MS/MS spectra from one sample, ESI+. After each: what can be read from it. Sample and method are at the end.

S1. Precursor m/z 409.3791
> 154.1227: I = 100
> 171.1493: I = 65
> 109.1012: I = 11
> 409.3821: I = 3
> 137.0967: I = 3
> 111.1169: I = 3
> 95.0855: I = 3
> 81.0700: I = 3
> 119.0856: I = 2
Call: C25H49N2O2+; most likely C25H48N2O2 as [M+H]+. No structure assigned. It comes off at 11.3 min.
Peak assignments: 409.3821 = C25H49N2O2+ precursor; 171.1493 = C9H19N2O+; 154.1227 = C9H16NO+; 109.1012 = C8H13+

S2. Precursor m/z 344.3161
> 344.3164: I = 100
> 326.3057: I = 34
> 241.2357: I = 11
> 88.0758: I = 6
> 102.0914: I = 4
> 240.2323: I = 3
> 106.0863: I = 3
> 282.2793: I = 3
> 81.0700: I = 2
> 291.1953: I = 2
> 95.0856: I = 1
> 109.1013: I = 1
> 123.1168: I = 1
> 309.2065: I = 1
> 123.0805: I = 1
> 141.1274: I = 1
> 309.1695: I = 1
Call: The ion is C20H42NO3+. It comes off at 8.7 min.
Peak assignments: 344.3164 = C20H42NO3+ precursor; 326.3057 = C20H40NO2+; 282.2793 = C18H36NO+; 240.2323 = C15H30NO+; 81.0700 = C6H9+

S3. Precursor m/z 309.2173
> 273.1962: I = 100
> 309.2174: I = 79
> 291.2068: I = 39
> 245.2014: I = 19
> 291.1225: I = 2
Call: C17H29N2O3+; most likely C17H28N2O3 as [M+H]+. No structure assigned. It comes off at 6.2 min.
Peak assignments: 309.2174 = C17H29N2O3+ precursor; 291.2068 = C17H27N2O2+; 273.1962 = C17H25N2O+; 245.2014 = C16H25N2+

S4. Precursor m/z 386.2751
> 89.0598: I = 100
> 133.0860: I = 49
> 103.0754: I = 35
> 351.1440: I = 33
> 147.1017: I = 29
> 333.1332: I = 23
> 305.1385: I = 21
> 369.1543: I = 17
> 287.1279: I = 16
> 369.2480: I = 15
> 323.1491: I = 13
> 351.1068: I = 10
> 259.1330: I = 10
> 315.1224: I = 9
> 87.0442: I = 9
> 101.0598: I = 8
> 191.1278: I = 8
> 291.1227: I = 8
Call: C17H40NO8+; most likely C17H36O8 as [M+NH4]+. No structure assigned. Likely class: Organooxygen compounds. It comes off at 4.8 min.
Peak assignments: 369.2480 = C17H37O8+; 191.1278 = C9H19O4+; 147.1017 = C7H15O3+; 133.0860 = C6H13O3+; 103.0754 = C5H11O2+; 101.0598 = C5H9O2+; 89.0598 = C4H9O2+; 87.0442 = C4H7O2+

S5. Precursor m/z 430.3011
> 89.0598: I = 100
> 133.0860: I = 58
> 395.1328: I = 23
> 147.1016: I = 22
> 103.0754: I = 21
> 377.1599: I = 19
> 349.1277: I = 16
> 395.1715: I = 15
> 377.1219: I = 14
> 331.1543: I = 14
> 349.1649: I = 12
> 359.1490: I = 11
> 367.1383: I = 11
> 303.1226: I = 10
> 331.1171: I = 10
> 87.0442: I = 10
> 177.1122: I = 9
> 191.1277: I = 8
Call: C19H44NO9+; most likely C19H40O9 as [M+NH4]+. No structure assigned. Likely class: Organooxygen compounds. It comes off at 5.1 min.
Peak assignments: 191.1277 = C9H19O4+; 177.1122 = C8H17O4+; 147.1016 = C7H15O3+; 133.0860 = C6H13O3+; 103.0754 = C5H11O2+; 89.0598 = C4H9O2+; 87.0442 = C4H7O2+

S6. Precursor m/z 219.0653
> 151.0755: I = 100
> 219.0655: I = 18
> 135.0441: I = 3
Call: Tentative composition C12H11O4+. It comes off at 8.9 min.

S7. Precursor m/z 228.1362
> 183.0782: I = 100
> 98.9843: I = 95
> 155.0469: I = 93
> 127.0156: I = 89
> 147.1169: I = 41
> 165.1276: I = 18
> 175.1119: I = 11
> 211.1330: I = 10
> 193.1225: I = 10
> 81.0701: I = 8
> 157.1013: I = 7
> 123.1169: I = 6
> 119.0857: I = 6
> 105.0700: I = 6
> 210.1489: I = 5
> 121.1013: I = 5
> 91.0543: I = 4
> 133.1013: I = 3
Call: The ion is C8H23NO4P+. Likely class: Organic phosphoric acids and derivatives. It comes off at 5.5 min.
Peak assignments: 183.0782 = C6H16O4P+; 155.0469 = C4H12O4P+; 127.0156 = C2H8O4P+; 105.0700 = C8H9+; 98.9843 = H4O4P+; 91.0543 = C7H7+; 81.0701 = C6H9+

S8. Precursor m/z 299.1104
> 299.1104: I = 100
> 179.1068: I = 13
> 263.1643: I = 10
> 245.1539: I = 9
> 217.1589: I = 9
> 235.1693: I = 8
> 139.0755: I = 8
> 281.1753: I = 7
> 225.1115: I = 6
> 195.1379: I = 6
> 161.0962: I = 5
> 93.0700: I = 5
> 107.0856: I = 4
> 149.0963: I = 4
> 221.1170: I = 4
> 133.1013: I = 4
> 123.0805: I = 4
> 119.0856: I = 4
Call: C12H20NaO7+; most likely C12H20O7 as [M+Na]+. No structure assigned. This ion alone may not settle the call. It comes off at 6.5 min.
Peak assignments: 299.1104 = C12H20NaO7+ precursor; 225.1115 = C12H17O4+; 179.1068 = C11H15O2+; 161.0962 = C11H13O+; 149.0963 = C10H13O+; 139.0755 = C8H11O2+; 133.1013 = C10H13+; 123.0805 = C8H11O+; 119.0856 = C9H11+; 107.0856 = C8H11+; 93.0700 = C7H9+

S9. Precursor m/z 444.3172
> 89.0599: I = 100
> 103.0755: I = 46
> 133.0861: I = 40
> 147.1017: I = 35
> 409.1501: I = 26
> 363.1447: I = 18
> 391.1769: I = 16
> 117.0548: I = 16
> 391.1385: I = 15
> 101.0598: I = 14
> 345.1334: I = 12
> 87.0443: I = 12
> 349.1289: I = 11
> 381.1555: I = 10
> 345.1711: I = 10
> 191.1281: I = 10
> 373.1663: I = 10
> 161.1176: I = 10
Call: C20H46NO9+; most likely C20H42O9 as [M+NH4]+. No structure assigned. Likely class: Organooxygen compounds. It comes off at 5.5 min.
Peak assignments: 191.1281 = C9H19O4+; 161.1176 = C8H17O3+; 147.1017 = C7H15O3+; 133.0861 = C6H13O3+; 117.0548 = C5H9O3+; 103.0755 = C5H11O2+; 101.0598 = C5H9O2+; 89.0599 = C4H9O2+; 87.0443 = C4H7O2+

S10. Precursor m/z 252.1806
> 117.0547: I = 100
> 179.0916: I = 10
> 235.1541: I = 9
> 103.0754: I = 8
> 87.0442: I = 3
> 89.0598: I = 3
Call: The ion is C11H26NO5+. Likely class: Carboxylic acids and derivatives. It comes off at 7.2 min.
Peak assignments: 235.1541 = C11H23O5+; 179.0916 = C7H15O5+; 117.0547 = C5H9O3+; 103.0754 = C5H11O2+

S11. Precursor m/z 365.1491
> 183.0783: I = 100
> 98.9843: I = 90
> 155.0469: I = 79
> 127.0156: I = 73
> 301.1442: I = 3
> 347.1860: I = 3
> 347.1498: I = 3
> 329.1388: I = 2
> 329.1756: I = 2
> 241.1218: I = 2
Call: The ion is C12H31O8P2+. Likely class: Organic phosphoric acids and derivatives. It comes off at 5.5 min.
Peak assignments: 183.0783 = C6H16O4P+; 155.0469 = C4H12O4P+; 127.0156 = C2H8O4P+; 98.9843 = H4O4P+

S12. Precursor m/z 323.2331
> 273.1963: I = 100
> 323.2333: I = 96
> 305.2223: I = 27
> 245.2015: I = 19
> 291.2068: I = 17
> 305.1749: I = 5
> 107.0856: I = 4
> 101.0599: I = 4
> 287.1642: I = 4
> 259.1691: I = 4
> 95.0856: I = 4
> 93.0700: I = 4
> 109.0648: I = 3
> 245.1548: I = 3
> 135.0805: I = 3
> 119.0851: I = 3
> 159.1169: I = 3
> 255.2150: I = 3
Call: The ion is C18H31N2O3+. It comes off at 7.7 min.
Peak assignments: 323.2333 = C18H31N2O3+ precursor; 305.2223 = C18H29N2O2+; 291.2068 = C17H27N2O2+; 273.1963 = C17H25N2O+; 245.2015 = C16H25N2+; 107.0856 = C8H11+

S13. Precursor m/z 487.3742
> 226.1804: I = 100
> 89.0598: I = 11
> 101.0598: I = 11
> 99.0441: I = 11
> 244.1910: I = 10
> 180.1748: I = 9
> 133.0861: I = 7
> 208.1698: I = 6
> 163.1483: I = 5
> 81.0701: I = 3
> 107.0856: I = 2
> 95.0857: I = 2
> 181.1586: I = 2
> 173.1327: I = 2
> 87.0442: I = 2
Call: The ion is C26H51N2O6+. It comes off at 7.5 min.
Peak assignments: 244.1910 = C13H26NO3+; 226.1804 = C13H24NO2+; 208.1698 = C13H22NO+; 180.1748 = C12H22N+; 163.1483 = C12H19+; 101.0598 = C5H9O2+; 99.0441 = C5H7O2+

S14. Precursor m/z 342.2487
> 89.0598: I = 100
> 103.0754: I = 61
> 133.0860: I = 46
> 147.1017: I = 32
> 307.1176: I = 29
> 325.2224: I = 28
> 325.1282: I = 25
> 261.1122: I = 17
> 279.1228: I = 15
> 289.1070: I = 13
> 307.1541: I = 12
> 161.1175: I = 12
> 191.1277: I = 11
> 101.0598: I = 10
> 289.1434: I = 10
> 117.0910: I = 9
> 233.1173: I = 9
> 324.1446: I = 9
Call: C15H36NO7+; most likely C15H32O7 as [M+NH4]+. No structure assigned. Likely class: Organooxygen compounds. It comes off at 4.6 min.
Peak assignments: 325.2224 = C15H33O7+; 161.1175 = C8H17O3+; 147.1017 = C7H15O3+; 133.0860 = C6H13O3+; 117.0910 = C6H13O2+; 103.0754 = C5H11O2+; 101.0598 = C5H9O2+; 89.0598 = C4H9O2+

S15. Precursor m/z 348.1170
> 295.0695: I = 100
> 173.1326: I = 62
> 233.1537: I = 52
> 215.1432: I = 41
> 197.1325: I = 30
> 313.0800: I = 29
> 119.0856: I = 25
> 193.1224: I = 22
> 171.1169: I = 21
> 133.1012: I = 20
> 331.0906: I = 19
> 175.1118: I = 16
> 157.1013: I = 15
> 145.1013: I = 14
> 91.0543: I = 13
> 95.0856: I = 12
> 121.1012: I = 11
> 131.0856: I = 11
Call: C15H27BrNO3+; most likely C15H23BrO3 as [M+NH4]+. No structure assigned. It comes off at 9.6 min.
Peak assignments: 331.0906 = C15H24BrO3+; 313.0800 = C15H22BrO2+; 295.0695 = C15H20BrO+; 193.1224 = C12H17O2+; 175.1118 = C12H15O+; 173.1326 = C13H17+; 171.1169 = C13H15+; 157.1013 = C12H13+; 145.1013 = C11H13+; 133.1012 = C10H13+; 131.0856 = C10H11+; 121.1012 = C9H13+; 119.0856 = C9H11+; 95.0856 = C7H11+; 91.0543 = C7H7+

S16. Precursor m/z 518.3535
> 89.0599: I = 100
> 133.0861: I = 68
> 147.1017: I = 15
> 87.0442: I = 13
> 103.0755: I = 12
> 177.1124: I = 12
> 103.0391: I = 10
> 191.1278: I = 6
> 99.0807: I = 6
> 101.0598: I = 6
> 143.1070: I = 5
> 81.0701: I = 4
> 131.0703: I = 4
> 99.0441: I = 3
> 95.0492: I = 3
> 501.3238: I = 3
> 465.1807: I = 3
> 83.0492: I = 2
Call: C23H52NO11+; most likely C23H48O11 as [M+NH4]+. No structure assigned. Likely class: Organooxygen compounds. It comes off at 5.3 min.
Peak assignments: 191.1278 = C9H19O4+; 177.1124 = C8H17O4+; 147.1017 = C7H15O3+; 143.1070 = C8H15O2+; 133.0861 = C6H13O3+; 103.0755 = C5H11O2+; 103.0391 = C4H7O3+; 101.0598 = C5H9O2+; 99.0807 = C6H11O+; 89.0599 = C4H9O2+; 87.0442 = C4H7O2+; 81.0701 = C6H9+

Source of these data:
Source given for the study: environmental samples
Instrument: Q Exactive
Study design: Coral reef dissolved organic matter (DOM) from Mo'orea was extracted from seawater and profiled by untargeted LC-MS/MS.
Setting: coral reef, Mo'orea
Method: Q Exactive LC-MS/MS, PPL extract
Material: seawater DOM (PPL extract)
Study: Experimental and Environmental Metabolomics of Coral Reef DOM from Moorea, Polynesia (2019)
